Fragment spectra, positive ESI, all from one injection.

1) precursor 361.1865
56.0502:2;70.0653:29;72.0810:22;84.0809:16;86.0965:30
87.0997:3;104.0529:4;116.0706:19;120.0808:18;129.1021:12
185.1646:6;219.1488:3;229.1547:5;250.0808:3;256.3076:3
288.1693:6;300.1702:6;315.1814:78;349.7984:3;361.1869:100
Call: Ion formula C18H25N4O4+; adduct and structure open. Confidence 0.92. Retention 2.5 min.
Peak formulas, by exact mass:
70.0653 C4H8N+
72.0810 C4H10N+
84.0809 C5H10N+
86.0965 C5H12N+
116.0706 C5H10NO2+
120.0808 C8H10N+
129.1021 C6H13N2O+
185.1646 C10H21N2O+
229.1547 C11H21N2O3+
300.1702 C17H22N3O2+
315.1814 C17H23N4O2+
361.1869 precursor

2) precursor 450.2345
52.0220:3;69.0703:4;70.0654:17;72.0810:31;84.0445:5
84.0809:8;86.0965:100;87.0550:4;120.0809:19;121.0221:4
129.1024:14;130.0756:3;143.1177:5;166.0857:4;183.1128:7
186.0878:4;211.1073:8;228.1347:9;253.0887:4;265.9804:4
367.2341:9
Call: Ion C21H32N5O6+, likely [M+H]+ of C21H31N5O6; structure open. Confidence 0.90. Retention 2.5 min.
Peak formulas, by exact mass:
70.0654 C4H8N+
72.0810 C4H10N+
84.0445 C4H6NO+
84.0809 C5H10N+
86.0965 C5H12N+
87.0550 C3H7N2O+
120.0809 C8H10N+
129.1024 C6H13N2O+
143.1177 C7H15N2O+
183.1128 C9H15N2O2+
186.0878 C7H12N3O3+
211.1073 C10H15N2O3+
228.1347 C10H18N3O3+
367.2341 C18H31N4O4+

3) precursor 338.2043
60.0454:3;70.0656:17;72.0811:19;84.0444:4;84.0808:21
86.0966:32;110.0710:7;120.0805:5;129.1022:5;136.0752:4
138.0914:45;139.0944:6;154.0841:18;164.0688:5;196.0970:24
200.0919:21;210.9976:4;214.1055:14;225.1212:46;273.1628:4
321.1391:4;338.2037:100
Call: Ion C15H29N3NaO4+, likely [M+Na]+ of C15H29N3O4; structure open. Another ion of the same compound would help confirm this. Confidence 0.93. Retention 2.6 min.
Peak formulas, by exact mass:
70.0656 C4H8N+
72.0811 C4H10N+
84.0444 C4H6NO+
84.0808 C5H10N+
86.0966 C5H12N+
110.0710 C5H8N3+
120.0805 C8H10N+
129.1022 C6H13N2O+
136.0752 C8H10NO+
138.0914 C8H12NO+
154.0841 C6H13NNaO2+
164.0688 C7H11NNaO2+
196.0970 C10H14NO3+
200.0919 C9H14NO4+
214.1055 C8H17NNaO4+
225.1212 C9H18N2NaO3+
338.2037 precursor

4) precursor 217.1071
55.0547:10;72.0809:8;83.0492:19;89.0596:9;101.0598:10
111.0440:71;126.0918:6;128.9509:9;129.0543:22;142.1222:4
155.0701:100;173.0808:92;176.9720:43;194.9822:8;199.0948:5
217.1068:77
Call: Ion C10H17O5+, likely [M+H]+ of C10H16O5; structure open. Confidence 0.71. Retention 2.6 min.
Peak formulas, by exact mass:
55.0547 C4H7+
83.0492 C5H7O+
89.0596 C4H9O2+
101.0598 C5H9O2+
111.0440 C6H7O2+
129.0543 C6H9O3+
155.0701 C8H11O3+
173.0808 C8H13O4+
217.1068 precursor
Candidates, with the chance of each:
Lactone G (AA-DEG), O=C1CCCCC(=O)OCCOCCO1 as [M+H]+ 0.45
bis(2-hydroxyethyl) hexanedioate, O=C(CCCCC(=O)OCCO)OCCO as [M+H-H2O]+ 0.07
something else 0.48

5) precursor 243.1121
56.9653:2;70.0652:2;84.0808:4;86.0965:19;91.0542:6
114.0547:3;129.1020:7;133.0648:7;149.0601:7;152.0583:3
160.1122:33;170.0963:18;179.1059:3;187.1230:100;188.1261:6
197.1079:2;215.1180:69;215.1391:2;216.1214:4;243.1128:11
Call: Ion formula C14H15N2O2+; adduct and structure open. Confidence 0.99. Retention 2.7 min.
Peak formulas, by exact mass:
91.0542 C7H7+
133.0648 C9H9O+
149.0601 C9H9O2+
160.1122 C11H14N+
170.0963 C12H12N+
187.1230 C12H15N2+
215.1180 C13H15N2O+
243.1128 precursor

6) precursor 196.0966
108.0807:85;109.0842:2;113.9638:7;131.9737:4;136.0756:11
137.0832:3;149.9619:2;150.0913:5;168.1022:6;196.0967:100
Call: Ion formula C10H14NO3+; adduct and structure open. Confidence 1.00. Retention 2.8 min.
Peak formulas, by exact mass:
108.0807 C7H10N+
136.0756 C8H10NO+
150.0913 C9H12NO+
168.1022 C9H14NO2+
196.0967 precursor

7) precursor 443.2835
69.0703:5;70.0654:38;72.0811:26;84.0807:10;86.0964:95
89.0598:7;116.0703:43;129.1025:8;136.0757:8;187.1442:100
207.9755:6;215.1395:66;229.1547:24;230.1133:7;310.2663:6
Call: Ion C21H39N4O6+, likely [M+H]+ of C21H38N4O6; structure open. Confidence 0.97. Retention 2.8 min.
Peak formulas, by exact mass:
69.0703 C5H9+
70.0654 C4H8N+
72.0811 C4H10N+
84.0807 C5H10N+
86.0964 C5H12N+
116.0703 C5H10NO2+
129.1025 C6H13N2O+
136.0757 C8H10NO+
187.1442 C9H19N2O2+
215.1395 C10H19N2O3+
229.1547 C11H21N2O3+
230.1133 C9H16N3O4+
Candidates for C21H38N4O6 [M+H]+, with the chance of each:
CCC(C)C(NC(=O)C(N)C(C)O)C(=O)NC(C(=O)N1CCCC1C(=O)O)C(C)CC (in silico) 0.07
CCC(C)C(NC(=O)C(N)C(C)O)C(=O)NC(CC(C)C)C(=O)N1CCCC1C(=O)O (in silico) 0.04
something else 0.89

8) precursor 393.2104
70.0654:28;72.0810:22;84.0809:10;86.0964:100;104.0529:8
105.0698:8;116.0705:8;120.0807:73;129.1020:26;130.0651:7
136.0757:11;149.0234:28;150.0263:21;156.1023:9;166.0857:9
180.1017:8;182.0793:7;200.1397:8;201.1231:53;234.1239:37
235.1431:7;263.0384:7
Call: Ion C19H29N4O5+, likely [M+H]+ of C19H28N4O5; structure open. Likely class: Polypeptides. Confidence 0.92. Retention 2.9 min.
Peak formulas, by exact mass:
70.0654 C4H8N+
72.0810 C4H10N+
84.0809 C5H10N+
86.0964 C5H12N+
105.0698 C8H9+
116.0705 C5H10NO2+
120.0807 C8H10N+
129.1020 C6H13N2O+
130.0651 C9H8N+
136.0757 C8H10NO+
149.0234 C8H5O3+
156.1023 C8H14NO2+
166.0857 C9H12NO2+
180.1017 C10H14NO2+
200.1397 C9H18N3O2+
201.1231 C9H17N2O3+
234.1239 C12H16N3O2+
235.1431 C13H19N2O2+

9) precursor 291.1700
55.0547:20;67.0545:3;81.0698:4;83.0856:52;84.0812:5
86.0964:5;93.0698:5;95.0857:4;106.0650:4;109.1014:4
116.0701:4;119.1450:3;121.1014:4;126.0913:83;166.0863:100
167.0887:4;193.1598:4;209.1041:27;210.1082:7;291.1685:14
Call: Best ion formula, uncertain: C16H23N2O3+. Confidence 0.68. Retention 3.1 min.
Peak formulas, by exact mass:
55.0547 C4H7+
83.0856 C6H11+
84.0812 C5H10N+
86.0964 C5H12N+
93.0698 C7H9+
95.0857 C7H11+
106.0650 C7H8N+
126.0913 C7H12NO+
166.0863 C9H12NO2+
209.1041 C11H15NO3+•
291.1685 precursor

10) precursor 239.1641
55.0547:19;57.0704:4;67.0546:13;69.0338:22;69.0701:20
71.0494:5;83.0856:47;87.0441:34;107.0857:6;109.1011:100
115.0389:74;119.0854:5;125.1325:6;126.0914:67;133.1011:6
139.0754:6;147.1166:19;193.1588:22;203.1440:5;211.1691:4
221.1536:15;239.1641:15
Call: Ion formula C14H23O3+; adduct and structure open. Confidence 0.98. Retention 3.1 min.
Peak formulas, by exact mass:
55.0547 C4H7+
57.0704 C4H9+
67.0546 C5H7+
69.0338 C4H5O+
69.0701 C5H9+
71.0494 C4H7O+
83.0856 C6H11+
87.0441 C4H7O2+
107.0857 C8H11+
109.1011 C8H13+
115.0389 C5H7O3+
119.0854 C9H11+
125.1325 C9H17+
133.1011 C10H13+
139.0754 C8H11O2+
147.1166 C11H15+
193.1588 C13H21O+
211.1691 C13H23O2+
221.1536 C14H21O2+
239.1641 precursor

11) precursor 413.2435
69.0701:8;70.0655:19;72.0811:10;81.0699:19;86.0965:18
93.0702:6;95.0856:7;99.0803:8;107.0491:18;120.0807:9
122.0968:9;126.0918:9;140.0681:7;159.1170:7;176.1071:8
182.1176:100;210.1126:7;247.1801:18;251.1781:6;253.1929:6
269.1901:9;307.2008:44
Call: Ion formula C24H33N2O4+; adduct and structure open. Confidence 0.92. Retention 3.2 min.
Peak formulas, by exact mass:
69.0701 C5H9+
70.0655 C4H8N+
72.0811 C4H10N+
81.0699 C6H9+
86.0965 C5H12N+
93.0702 C7H9+
95.0856 C7H11+
99.0803 C6H11O+
107.0491 C7H7O+
120.0807 C8H10N+
122.0968 C8H12N+
126.0918 C7H12NO+
159.1170 C12H15+
176.1071 C11H14NO+
182.1176 C10H16NO2+
210.1126 C11H16NO3+
247.1801 C15H23N2O+
269.1901 C19H25O+
307.2008 C17H27N2O3+

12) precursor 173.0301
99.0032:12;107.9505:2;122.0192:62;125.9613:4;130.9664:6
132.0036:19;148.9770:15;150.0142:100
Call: No annotation. Retention 3.3 min.

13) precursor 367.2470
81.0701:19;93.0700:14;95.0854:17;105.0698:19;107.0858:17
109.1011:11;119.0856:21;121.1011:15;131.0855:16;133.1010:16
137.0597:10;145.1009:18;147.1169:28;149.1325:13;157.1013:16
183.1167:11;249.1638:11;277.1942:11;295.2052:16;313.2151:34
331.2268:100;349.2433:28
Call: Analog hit: aphidicolin | CC1(CO)C(O)CCC2(C)C1CCC1CC3CC12CCC3(O)CO | [M+H-H2O]+ | delta +46.0055 | +CH2O2. Ion formula C21H35O5+. The formula is firmer than the structure. Retention 3.5 min.
Peak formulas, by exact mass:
81.0701 C6H9+
93.0700 C7H9+
95.0854 C7H11+
105.0698 C8H9+
107.0858 C8H11+
109.1011 C8H13+
119.0856 C9H11+
121.1011 C9H13+
131.0855 C10H11+
133.1010 C10H13+
137.0597 C8H9O2+
145.1009 C11H13+
147.1169 C11H15+
149.1325 C11H17+
157.1013 C12H13+
313.2151 C21H29O2+
331.2268 C21H31O3+

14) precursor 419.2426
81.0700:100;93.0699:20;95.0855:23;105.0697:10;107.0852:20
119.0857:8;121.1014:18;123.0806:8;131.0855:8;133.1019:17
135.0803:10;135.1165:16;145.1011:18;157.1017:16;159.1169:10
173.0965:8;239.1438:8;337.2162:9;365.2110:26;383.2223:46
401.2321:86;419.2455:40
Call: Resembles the [M+H-H2O]+ spectrum of Gitoxigenin (CC12CCC(O)CC1CCC1C2CCC2(C)C(C3=CC(=O)OC3)C(O)CC12O, m/z 373.2373); the precursor differs by +CH2O2. Ion formula C24H35O6+. The link is tentative. Retention 3.5 min.
Peak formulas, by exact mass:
81.0700 C6H9+
93.0699 C7H9+
95.0855 C7H11+
105.0697 C8H9+
107.0852 C8H11+
119.0857 C9H11+
121.1014 C9H13+
123.0806 C8H11O+
131.0855 C10H11+
133.1019 C10H13+
135.1165 C10H15+
145.1011 C11H13+
157.1017 C12H13+
159.1169 C12H15+
337.2162 C23H29O2+
365.2110 C24H29O3+
383.2223 C24H31O4+
401.2321 C24H33O5+
419.2455 precursor

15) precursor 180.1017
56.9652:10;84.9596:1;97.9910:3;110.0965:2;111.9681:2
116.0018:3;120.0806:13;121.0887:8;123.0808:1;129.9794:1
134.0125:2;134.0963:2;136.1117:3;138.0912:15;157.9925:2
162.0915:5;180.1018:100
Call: Ion formula C10H14NO2+; adduct and structure open. Confidence 0.99. Retention 3.6 min.
Peak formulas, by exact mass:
110.0965 C7H12N+
120.0806 C8H10N+
121.0887 C8H11N+•
123.0808 C8H11O+
134.0963 C9H12N+
136.1117 C9H14N+
138.0912 C8H12NO+
162.0915 C10H12NO+
180.1018 precursor

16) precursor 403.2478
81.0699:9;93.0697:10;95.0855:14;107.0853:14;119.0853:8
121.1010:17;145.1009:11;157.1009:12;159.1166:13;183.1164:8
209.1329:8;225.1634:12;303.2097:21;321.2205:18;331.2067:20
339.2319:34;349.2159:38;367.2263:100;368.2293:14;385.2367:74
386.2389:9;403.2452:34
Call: Tentative: Dehydrocholic acid (C24H34O5, [M+H]+), CC(CCC(=O)O)C1CCC2C3C(=O)CC4CC(=O)CCC4(C)C3CC(=O)C12C, or a close isomer. Class: Steroids and steroid derivatives. Retention 3.9 min.
Peak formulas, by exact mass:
81.0699 C6H9+
93.0697 C7H9+
95.0855 C7H11+
107.0853 C8H11+
119.0853 C9H11+
145.1009 C11H13+
157.1009 C12H13+
159.1166 C12H15+
183.1164 C14H15+
209.1329 C16H17+
303.2097 C23H27+
321.2205 C23H29O+
339.2319 C23H31O2+
349.2159 C24H29O2+
367.2263 C24H31O3+
385.2367 C24H33O4+
403.2452 precursor

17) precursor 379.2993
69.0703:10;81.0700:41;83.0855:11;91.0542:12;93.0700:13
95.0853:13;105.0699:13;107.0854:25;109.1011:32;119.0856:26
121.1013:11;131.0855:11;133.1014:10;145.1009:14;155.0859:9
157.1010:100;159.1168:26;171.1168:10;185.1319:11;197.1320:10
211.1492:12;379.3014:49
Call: Ion formula C27H39O+; adduct and structure open. Likely class: Steroids and steroid derivatives. Confidence 0.99. Retention 4.0 min.
Peak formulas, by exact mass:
69.0703 C5H9+
81.0700 C6H9+
83.0855 C6H11+
91.0542 C7H7+
93.0700 C7H9+
95.0853 C7H11+
105.0699 C8H9+
107.0854 C8H11+
109.1011 C8H13+
119.0856 C9H11+
121.1013 C9H13+
131.0855 C10H11+
133.1014 C10H13+
145.1009 C11H13+
155.0859 C12H11+
157.1010 C12H13+
159.1168 C12H15+
171.1168 C13H15+
185.1319 C14H17+
197.1320 C15H17+
379.3014 precursor

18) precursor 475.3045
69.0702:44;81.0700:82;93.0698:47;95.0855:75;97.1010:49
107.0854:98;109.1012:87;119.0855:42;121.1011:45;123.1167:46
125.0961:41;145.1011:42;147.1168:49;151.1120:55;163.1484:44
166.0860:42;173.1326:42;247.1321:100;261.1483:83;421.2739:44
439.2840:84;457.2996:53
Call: Unassigned. Retention 4.0 min.

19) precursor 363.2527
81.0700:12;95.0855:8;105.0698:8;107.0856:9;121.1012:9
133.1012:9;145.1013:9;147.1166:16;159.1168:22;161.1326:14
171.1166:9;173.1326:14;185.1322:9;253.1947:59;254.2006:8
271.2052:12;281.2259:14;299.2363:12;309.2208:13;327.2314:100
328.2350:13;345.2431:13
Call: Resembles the [M+H-H2O]+ spectrum of Muricholic acid (CC(CCC(=O)O)C1CCC2C3C(O)C(O)C4CC(O)CCC4(C)C3CCC12C, m/z 391.2843); the precursor differs by -C2H4. That gives C22H35O4+. The link is tentative. Retention 4.1 min.
Peak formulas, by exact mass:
81.0700 C6H9+
95.0855 C7H11+
105.0698 C8H9+
107.0856 C8H11+
121.1012 C9H13+
133.1012 C10H13+
145.1013 C11H13+
147.1166 C11H15+
159.1168 C12H15+
161.1326 C12H17+
171.1166 C13H15+
173.1326 C13H17+
185.1322 C14H17+
281.2259 C21H29+
309.2208 C22H29O+
327.2314 C22H31O2+
345.2431 C22H33O3+

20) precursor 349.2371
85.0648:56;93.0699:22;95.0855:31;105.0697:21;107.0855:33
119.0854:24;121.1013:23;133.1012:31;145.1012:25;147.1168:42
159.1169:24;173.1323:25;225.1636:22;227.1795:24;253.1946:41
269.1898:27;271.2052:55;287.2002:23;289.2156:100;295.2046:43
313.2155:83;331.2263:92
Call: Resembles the [M+H]+ spectrum of Alfaxalone (CC(=O)C1CCC2C3CCC4CC(O)CCC4(C)C3C(=O)CC12C, m/z 333.2424); the precursor differs by +O. Formula C21H32O4, [M+H]+. The formula is firmer than the structure. Retention 4.1 min.
Peak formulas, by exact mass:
85.0648 C5H9O+
93.0699 C7H9+
95.0855 C7H11+
105.0697 C8H9+
107.0855 C8H11+
119.0854 C9H11+
121.1013 C9H13+
133.1012 C10H13+
145.1012 C11H13+
147.1168 C11H15+
159.1169 C12H15+
173.1323 C13H17+
271.2052 C19H27O+
289.2156 C19H29O2+
295.2046 C21H27O+
313.2155 C21H29O2+
331.2263 C21H31O3+

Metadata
Species: Rattus norvegicus
Acquired on: maXis
This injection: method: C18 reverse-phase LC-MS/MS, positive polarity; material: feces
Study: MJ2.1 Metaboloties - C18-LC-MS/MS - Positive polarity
